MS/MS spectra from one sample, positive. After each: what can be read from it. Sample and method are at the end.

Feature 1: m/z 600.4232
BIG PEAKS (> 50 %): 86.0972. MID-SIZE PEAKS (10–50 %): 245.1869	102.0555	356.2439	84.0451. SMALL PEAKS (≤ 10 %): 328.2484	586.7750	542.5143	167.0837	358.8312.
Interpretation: Ion C31H58N3O8+, likely [M+H]+ of C31H57N3O8; structure open. RT 16.0 min.
Peak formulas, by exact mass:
  84.0451 C4H6NO+
  86.0972 C5H12N+
  102.0555 C4H8NO2+
  245.1869 C12H25N2O3+
  356.2439 C19H34NO5+

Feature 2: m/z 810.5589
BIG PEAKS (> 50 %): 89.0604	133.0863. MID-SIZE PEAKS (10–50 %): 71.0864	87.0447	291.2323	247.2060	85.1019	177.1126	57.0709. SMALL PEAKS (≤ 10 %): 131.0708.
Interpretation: Ion C41H80NO14+, likely [M+NH4]+ of C41H76O14; structure open. Class: Phenol ethers. RT 16.0 min.
Candidates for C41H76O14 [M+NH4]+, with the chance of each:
  CCCCCCCCCc1ccc(OCCOCCOCCOCCOCCOCCOCCOCCOCCOCCOCCOCCOCCO)cc1, p=0.44
  CCCCCC(C)(CC)c1ccc(OCCOCCOCCOCCOCCOCCOCCOCCOCCOCCOCCOCCOCCO)cc1, p=0.04
  CCCCCCC(C)(C)c1ccc(OCCOCCOCCOCCOCCOCCOCCOCCOCCOCCOCCOCCOCCO)cc1, p=0.04
  CCC(C)CCC(CC)c1ccc(OCCOCCOCCOCCOCCOCCOCCOCCOCCOCCOCCOCCOCCO)cc1, p=0.03
  something else, p=0.45
Peak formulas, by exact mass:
  57.0709 C4H9+
  71.0864 C5H11+
  85.1019 C6H13+
  87.0447 C4H7O2+
  89.0604 C4H9O2+
  131.0708 C6H11O3+
  133.0863 C6H13O3+
  177.1126 C8H17O4+
  247.2060 C17H27O+
  291.2323 C19H31O2+

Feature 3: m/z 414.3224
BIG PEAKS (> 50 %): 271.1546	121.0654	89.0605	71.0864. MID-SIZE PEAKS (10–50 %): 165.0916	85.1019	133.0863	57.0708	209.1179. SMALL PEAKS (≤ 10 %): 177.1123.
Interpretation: Ion formula C23H44NO5+; adduct and structure open. RT 16.1 min.
Peak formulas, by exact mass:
  57.0708 C4H9+
  71.0864 C5H11+
  85.1019 C6H13+
  121.0654 C8H9O+
  165.0916 C10H13O2+
  209.1179 C12H17O3+
  271.1546 C14H23O5+ (loss of C9H21N)

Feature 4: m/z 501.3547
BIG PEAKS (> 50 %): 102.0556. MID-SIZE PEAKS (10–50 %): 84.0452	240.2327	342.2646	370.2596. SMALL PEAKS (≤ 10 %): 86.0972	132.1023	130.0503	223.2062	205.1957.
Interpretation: Ion C26H49N2O7+, likely [M+H]+ of C26H48N2O7; structure open. Class: Carboxylic acids and derivatives. RT 16.1 min.
Peak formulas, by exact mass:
  84.0452 C4H6NO+
  86.0972 C5H12N+
  102.0556 C4H8NO2+
  130.0503 C5H8NO3+
  132.1023 C6H14NO2+
  223.2062 C15H27O+
  240.2327 C15H30NO+
  342.2646 C19H36NO4+ (loss of C7H13NO3)
  370.2596 C20H36NO5+ (loss of C6H13NO2)

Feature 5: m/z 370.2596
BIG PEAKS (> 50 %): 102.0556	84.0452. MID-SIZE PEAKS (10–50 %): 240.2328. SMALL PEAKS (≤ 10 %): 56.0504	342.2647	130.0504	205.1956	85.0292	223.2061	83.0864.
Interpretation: Ion formula C20H36NO5+; adduct and structure open. Class: Carboxylic acids and derivatives. RT 16.1 min.
Peak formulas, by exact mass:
  56.0504 C3H6N+
  84.0452 C4H6NO+
  102.0556 C4H8NO2+
  240.2328 C15H30NO+ (loss of C5H6O4)

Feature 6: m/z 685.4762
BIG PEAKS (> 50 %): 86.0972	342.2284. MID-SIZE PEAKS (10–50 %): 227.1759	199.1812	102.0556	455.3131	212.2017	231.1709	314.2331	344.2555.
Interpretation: Ion C35H65N4O9+, likely [M+H]+ of C35H64N4O9; structure open. RT 16.1 min.
Peak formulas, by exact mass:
  86.0972 C5H12N+
  102.0556 C4H8NO2+
  199.1812 C11H23N2O+
  212.2017 C13H26NO+
  227.1759 C12H23N2O2+
  231.1709 C11H23N2O3+
  314.2331 C17H32NO4+
  342.2284 C18H32NO5+
  344.2555 C17H34N3O4+
  455.3131 C24H43N2O6+

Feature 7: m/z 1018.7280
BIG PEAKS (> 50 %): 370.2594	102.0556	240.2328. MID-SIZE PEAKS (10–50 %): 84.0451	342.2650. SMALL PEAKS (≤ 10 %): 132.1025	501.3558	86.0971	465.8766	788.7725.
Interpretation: Ion C52H100N5O14+, likely [2M+NH4]+ of C26H48N2O7; structure open. Class: Carboxylic acids and derivatives. Another ion of the same compound would help confirm this. RT 16.1 min.
Peak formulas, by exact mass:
  84.0451 C4H6NO+
  86.0971 C5H12N+
  102.0556 C4H8NO2+
  132.1025 C6H14NO2+
  240.2328 C15H30NO+
  342.2650 C19H36NO4+
  370.2594 C20H36NO5+
  501.3558 C26H49N2O7+

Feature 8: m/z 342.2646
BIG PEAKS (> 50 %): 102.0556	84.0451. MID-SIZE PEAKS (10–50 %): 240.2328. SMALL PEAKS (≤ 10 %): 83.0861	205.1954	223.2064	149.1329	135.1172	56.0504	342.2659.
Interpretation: Ion formula C19H36NO4+; adduct and structure open. RT 16.1 min.
Peak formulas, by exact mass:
  83.0861 C6H11+
  84.0451 C4H6NO+
  102.0556 C4H8NO2+
  135.1172 C10H15+
  149.1329 C11H17+ (loss of C8H19NO4)
  205.1954 C15H25+ (loss of C4H11NO4)
  223.2064 C15H27O+ (loss of C4H9NO3)
  240.2328 C15H30NO+ (loss of C4H6O3)
  342.2659 precursor

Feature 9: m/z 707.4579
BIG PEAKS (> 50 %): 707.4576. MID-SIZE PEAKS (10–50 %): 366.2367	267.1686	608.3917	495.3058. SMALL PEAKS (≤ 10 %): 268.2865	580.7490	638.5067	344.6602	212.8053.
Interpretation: Ion C35H64N4NaO9+, likely [M+Na]+ of C35H64N4O9; structure open. Another ion of the same compound would help confirm this. RT 16.2 min.
Peak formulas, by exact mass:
  267.1686 C12H24N2NaO3+
  366.2367 C17H33N3NaO4+
  707.4576 precursor

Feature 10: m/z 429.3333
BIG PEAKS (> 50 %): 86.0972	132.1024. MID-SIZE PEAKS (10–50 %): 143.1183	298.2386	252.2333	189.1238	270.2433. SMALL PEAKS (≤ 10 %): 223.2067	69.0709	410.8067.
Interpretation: Ion C23H45N2O5+, likely [M+H]+ of C23H44N2O5; structure open. Class: Carboxylic acids and derivatives. RT 16.2 min.
Peak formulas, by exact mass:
  69.0709 C5H9+
  86.0972 C5H12N+
  132.1024 C6H14NO2+
  143.1183 C7H15N2O+
  189.1238 C8H17N2O3+
  223.2067 C15H27O+
  252.2333 C16H30NO+ (loss of C7H15NO4)
  270.2433 C16H32NO2+ (loss of C7H13NO3)
  298.2386 C17H32NO3+ (loss of C6H13NO2)

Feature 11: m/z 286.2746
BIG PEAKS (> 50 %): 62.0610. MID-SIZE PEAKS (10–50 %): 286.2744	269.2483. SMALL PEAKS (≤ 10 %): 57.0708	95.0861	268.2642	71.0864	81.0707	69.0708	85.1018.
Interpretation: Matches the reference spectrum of Pentadecanoyl Ethanolamide. Formula C17H35NO2, ion [M+H]+, structure CCCCCCCCCCCCCCC(=O)NCCO. Chain isomers are possible. Compound class: Organonitrogen compounds. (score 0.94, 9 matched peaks). RT 16.2 min.
Peak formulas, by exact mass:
  57.0708 C4H9+
  62.0610 C2H8NO+
  69.0708 C5H9+
  71.0864 C5H11+
  81.0707 C6H9+
  85.1018 C6H13+
  95.0861 C7H11+ (loss of C10H25NO2)
  268.2642 C17H34NO+ (loss of H2O)
  269.2483 C17H33O2+ (loss of NH3)
  286.2744 precursor

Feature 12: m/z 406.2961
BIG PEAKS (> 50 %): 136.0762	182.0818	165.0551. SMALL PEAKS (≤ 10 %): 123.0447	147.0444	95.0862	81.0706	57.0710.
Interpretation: Level 2: Tyr-C15:0 | C24H39NO4 | [M+H]+ | CCCCCCCCCCCCCCC(=O)NC(Cc1ccc(O)cc1)C(=O)O The spectrum does not place double bonds or branches. Belongs to Organic acids and derivatives / Carboxylic acids and derivatives. RT 16.2 min.
Peak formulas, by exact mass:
  57.0710 C4H9+
  81.0706 C6H9+
  95.0862 C7H11+
  123.0447 C7H7O2+
  136.0762 C8H10NO+
  147.0444 C9H7O2+
  165.0551 C9H9O3+
  182.0818 C9H12NO3+

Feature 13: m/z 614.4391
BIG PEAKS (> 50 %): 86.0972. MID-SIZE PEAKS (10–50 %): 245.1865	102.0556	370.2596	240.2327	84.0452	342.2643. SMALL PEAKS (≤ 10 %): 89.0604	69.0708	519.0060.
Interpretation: Ion C32H60N3O8+, likely [M+H]+ of C32H59N3O8; structure open. RT 16.2 min.
Peak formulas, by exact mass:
  84.0452 C4H6NO+
  86.0972 C5H12N+
  102.0556 C4H8NO2+
  240.2327 C15H30NO+
  245.1865 C12H25N2O3+
  342.2643 C19H36NO4+
  370.2596 C20H36NO5+

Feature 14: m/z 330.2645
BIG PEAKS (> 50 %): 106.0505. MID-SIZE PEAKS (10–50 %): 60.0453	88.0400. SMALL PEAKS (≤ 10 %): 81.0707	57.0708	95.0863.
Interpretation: Ion C18H36NO4+, likely [M+H]+ of C18H35NO4; structure open. Class: Carboxylic acids and derivatives. RT 16.3 min.
Peak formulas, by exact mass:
  57.0708 C4H9+
  60.0453 C2H6NO+
  81.0707 C6H9+
  88.0400 C3H6NO2+
  95.0863 C7H11+
  106.0505 C3H8NO3+

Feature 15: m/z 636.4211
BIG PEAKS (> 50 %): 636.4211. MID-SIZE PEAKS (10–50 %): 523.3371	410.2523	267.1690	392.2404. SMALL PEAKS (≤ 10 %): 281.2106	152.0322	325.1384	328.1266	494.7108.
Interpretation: Ion C32H59N3NaO8+, likely [M+Na]+ of C32H59N3O8; structure open. RT 16.3 min.
Peak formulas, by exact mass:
  152.0322 C5H7NNaO3+
  267.1690 C12H24N2NaO3+
  325.1384 C13H22N2NaO6+
  392.2404 C17H34N3O7+
  523.3371 C26H48N2NaO7+ (loss of C6H11NO)
  636.4211 precursor

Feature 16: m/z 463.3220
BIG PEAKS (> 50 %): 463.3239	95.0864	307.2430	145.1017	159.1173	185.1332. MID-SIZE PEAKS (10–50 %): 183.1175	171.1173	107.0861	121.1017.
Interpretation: Tentative composition C31H43O3+. RT 16.3 min.
Peak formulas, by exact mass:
  95.0864 C7H11+
  107.0861 C8H11+
  121.1017 C9H13+
  145.1017 C11H13+
  159.1173 C12H15+
  171.1173 C13H15+
  183.1175 C14H15+
  185.1332 C14H17+
  307.2430 C23H31+ (loss of C8H12O3)
  463.3239 precursor

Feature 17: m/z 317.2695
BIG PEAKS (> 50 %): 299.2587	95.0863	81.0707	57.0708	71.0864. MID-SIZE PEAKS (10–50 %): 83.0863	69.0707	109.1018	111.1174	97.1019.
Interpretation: Lipid MG 15:0 (C18H36O4, [M+H]+); chains and positions are not fixed. RT 16.3 min.
Peak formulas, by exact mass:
  57.0708 C4H9+
  69.0707 C5H9+
  71.0864 C5H11+
  81.0707 C6H9+
  83.0863 C6H11+
  95.0863 C7H11+
  97.1019 C7H13+
  109.1018 C8H13+
  111.1174 C8H15+
  299.2587 C18H35O3+ (loss of H2O)

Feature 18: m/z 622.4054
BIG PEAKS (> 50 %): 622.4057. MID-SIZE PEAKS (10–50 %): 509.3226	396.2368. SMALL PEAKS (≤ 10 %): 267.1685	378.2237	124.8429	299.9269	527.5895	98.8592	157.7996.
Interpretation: Ion C31H57N3NaO8+, likely [M+Na]+ of C31H57N3O8; structure open. Another ion of the same compound would help confirm this. RT 16.4 min.
Peak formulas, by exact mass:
  267.1685 C12H24N2NaO3+
  622.4057 precursor

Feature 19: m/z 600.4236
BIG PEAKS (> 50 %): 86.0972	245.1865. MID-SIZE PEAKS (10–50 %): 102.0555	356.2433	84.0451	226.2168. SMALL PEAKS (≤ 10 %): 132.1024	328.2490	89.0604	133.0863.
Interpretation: Ion C31H58N3O8+, likely [M+H]+ of C31H57N3O8; structure open. RT 16.4 min.
Peak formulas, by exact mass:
  84.0451 C4H6NO+
  86.0972 C5H12N+
  102.0555 C4H8NO2+
  132.1024 C6H14NO2+
  226.2168 C14H28NO+
  245.1865 C12H25N2O3+
  328.2490 C18H34NO4+
  356.2433 C19H34NO5+

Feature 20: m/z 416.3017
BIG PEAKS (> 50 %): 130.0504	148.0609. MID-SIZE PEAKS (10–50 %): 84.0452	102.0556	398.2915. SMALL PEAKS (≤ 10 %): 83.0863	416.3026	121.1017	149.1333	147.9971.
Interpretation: Ion C22H42NO6+, likely [M+H]+ of C22H41NO6; structure open. Class: Carboxylic acids and derivatives. RT 16.4 min.
Candidates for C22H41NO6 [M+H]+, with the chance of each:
  CCCCCCCCCCCCCCC(O)CC(=O)NC(CCC(=O)O)C(=O)O (in silico), p=0.19
  something else, p=0.81
Peak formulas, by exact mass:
  83.0863 C6H11+
  84.0452 C4H6NO+
  102.0556 C4H8NO2+
  130.0504 C5H8NO3+
  148.0609 C5H10NO4+
  398.2915 C22H40NO5+ (loss of H2O)
  416.3026 precursor

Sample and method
Organism: Bacillus amyloliquefaciens
Instrument: Q Exactive
Preparation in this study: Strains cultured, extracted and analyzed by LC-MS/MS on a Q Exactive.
Strain: GZYCT-4
Project: Tiny Earth JGI strains Batch 1
